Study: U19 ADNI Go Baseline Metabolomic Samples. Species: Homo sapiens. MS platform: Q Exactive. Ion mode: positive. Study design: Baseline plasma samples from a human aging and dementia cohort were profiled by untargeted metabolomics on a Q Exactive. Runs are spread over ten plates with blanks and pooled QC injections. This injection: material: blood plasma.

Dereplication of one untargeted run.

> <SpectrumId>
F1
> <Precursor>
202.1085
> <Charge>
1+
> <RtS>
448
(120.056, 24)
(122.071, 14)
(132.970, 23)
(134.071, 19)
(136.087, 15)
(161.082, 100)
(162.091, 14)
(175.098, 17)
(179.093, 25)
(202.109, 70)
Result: Ion formula C10H12N5+; adduct and structure open. Estimated probability 0.94.
Assigned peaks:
120.056 = C6H6N3+
122.071 = C6H8N3+
134.071 = C7H8N3+
136.087 = C7H10N3+
161.082 = C8H9N4+
162.091 = C8H10N4+•
175.098 = C9H11N4+
202.109 = C10H12N5+ precursor

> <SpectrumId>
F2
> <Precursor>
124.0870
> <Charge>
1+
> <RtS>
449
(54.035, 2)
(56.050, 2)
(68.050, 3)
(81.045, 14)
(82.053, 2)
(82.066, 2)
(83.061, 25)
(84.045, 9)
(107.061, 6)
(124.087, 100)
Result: Ion formula C6H10N3+; adduct and structure open. Estimated probability 0.96.
Assigned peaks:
54.035 = C3H4N+
56.050 = C3H6N+
68.050 = C4H6N+
81.045 = C4H5N2+
82.066 = C5H8N+
83.061 = C4H7N2+
107.061 = C6H7N2+
124.087 = C6H10N3+ precursor

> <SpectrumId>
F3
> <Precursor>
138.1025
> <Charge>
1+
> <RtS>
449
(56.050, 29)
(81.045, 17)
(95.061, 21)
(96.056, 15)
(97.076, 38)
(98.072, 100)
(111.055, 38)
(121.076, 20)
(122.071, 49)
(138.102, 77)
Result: Ion formula C7H12N3+; adduct and structure open. Possibly formed in the source. Estimated probability 0.96.
Assigned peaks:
56.050 = C3H6N+
81.045 = C4H5N2+
95.061 = C5H7N2+
96.056 = C4H6N3+
97.076 = C5H9N2+
98.072 = C4H8N3+
121.076 = C7H9N2+
122.071 = C6H8N3+
138.102 = C7H12N3+ precursor

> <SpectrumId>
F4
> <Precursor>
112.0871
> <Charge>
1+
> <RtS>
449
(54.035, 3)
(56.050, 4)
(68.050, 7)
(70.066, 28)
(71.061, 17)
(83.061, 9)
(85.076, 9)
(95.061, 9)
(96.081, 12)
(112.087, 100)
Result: Ion formula C5H10N3+; adduct and structure open. Estimated probability 1.00.
Assigned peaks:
54.035 = C3H4N+
56.050 = C3H6N+
68.050 = C4H6N+
70.066 = C4H8N+
71.061 = C3H7N2+
83.061 = C4H7N2+
85.076 = C4H9N2+
95.061 = C5H7N2+
112.087 = C5H10N3+ precursor

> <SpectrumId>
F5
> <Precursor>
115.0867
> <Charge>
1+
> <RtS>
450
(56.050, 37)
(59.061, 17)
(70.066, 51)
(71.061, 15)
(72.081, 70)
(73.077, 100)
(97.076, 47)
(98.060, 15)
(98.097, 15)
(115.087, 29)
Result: Likely formula C5H10N2O ([M+H]+, ion C5H11N2O+). Estimated probability 0.90.
Assigned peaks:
56.050 = C3H6N+
59.061 = C2H7N2+
70.066 = C4H8N+
71.061 = C3H7N2+
72.081 = C4H10N+
73.077 = C3H9N2+
97.076 = C5H9N2+
98.060 = C5H8NO+
115.087 = C5H11N2O+ precursor

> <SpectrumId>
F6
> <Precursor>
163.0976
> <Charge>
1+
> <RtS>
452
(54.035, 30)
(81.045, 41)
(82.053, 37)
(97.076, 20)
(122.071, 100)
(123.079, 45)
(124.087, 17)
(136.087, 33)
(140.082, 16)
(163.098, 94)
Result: Ion formula C8H11N4+; adduct and structure open. Estimated probability 1.00.
Assigned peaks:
54.035 = C3H4N+
81.045 = C4H5N2+
97.076 = C5H9N2+
122.071 = C6H8N3+
123.079 = C6H9N3+•
124.087 = C6H10N3+
136.087 = C7H10N3+
163.098 = C8H11N4+ precursor

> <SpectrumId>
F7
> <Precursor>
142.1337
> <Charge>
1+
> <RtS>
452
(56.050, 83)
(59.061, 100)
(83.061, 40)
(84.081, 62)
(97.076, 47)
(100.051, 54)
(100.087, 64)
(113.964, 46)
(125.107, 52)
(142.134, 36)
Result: Ion formula C7H16N3+; adduct and structure open. Estimated probability 0.96.
Assigned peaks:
56.050 = C3H6N+
59.061 = C2H7N2+
83.061 = C4H7N2+
84.081 = C5H10N+
97.076 = C5H9N2+
100.087 = C4H10N3+
125.107 = C7H13N2+
142.134 = C7H16N3+ precursor

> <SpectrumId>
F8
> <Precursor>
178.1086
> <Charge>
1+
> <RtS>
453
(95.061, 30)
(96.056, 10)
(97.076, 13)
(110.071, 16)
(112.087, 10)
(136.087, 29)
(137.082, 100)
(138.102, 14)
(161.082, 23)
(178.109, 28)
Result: Ion formula C8H12N5+; adduct and structure open. Estimated probability 1.00.
Assigned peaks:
95.061 = C5H7N2+
96.056 = C4H6N3+
97.076 = C5H9N2+
110.071 = C5H8N3+
112.087 = C5H10N3+
136.087 = C7H10N3+
137.082 = C6H9N4+
138.102 = C7H12N3+
161.082 = C8H9N4+
178.109 = C8H12N5+ precursor

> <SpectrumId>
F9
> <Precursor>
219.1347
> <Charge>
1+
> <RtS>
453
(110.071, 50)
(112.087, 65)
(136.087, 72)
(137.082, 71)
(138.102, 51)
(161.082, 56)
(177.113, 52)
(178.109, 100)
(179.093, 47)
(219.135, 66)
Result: Ion formula C10H15N6+; adduct and structure open. Estimated probability 0.97.
Assigned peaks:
110.071 = C5H8N3+
112.087 = C5H10N3+
136.087 = C7H10N3+
137.082 = C6H9N4+
138.102 = C7H12N3+
161.082 = C8H9N4+
178.109 = C8H12N5+
219.135 = C10H15N6+ precursor

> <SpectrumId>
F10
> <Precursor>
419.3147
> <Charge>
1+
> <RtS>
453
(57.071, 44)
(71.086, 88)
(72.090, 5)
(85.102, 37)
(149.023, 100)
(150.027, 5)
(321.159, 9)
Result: No annotation.

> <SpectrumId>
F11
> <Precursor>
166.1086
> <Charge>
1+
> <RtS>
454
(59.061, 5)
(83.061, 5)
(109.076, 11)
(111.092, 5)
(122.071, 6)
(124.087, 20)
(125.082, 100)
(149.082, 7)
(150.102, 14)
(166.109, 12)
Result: Ion formula C7H12N5+; adduct and structure open. Estimated probability 1.00.
Assigned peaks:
59.061 = C2H7N2+
83.061 = C4H7N2+
109.076 = C6H9N2+
111.092 = C6H11N2+
122.071 = C6H8N3+
124.087 = C6H10N3+
125.082 = C5H9N4+
149.082 = C7H9N4+
166.109 = C7H12N5+ precursor

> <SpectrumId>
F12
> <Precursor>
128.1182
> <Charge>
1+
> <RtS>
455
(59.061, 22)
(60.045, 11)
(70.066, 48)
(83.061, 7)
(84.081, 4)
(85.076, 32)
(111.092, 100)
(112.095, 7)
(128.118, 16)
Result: Ion formula C6H14N3+; adduct and structure open. Estimated probability 1.00.
Structure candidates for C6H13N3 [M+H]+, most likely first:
2-(2-methyl-4,5-dihydroimidazol-1-yl)ethanamine, CC1=NCCN1CCN (0.10)
none of these (0.90)
Assigned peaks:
59.061 = C2H7N2+
70.066 = C4H8N+
83.061 = C4H7N2+
84.081 = C5H10N+
85.076 = C4H9N2+
111.092 = C6H11N2+
128.118 = C6H14N3+ precursor
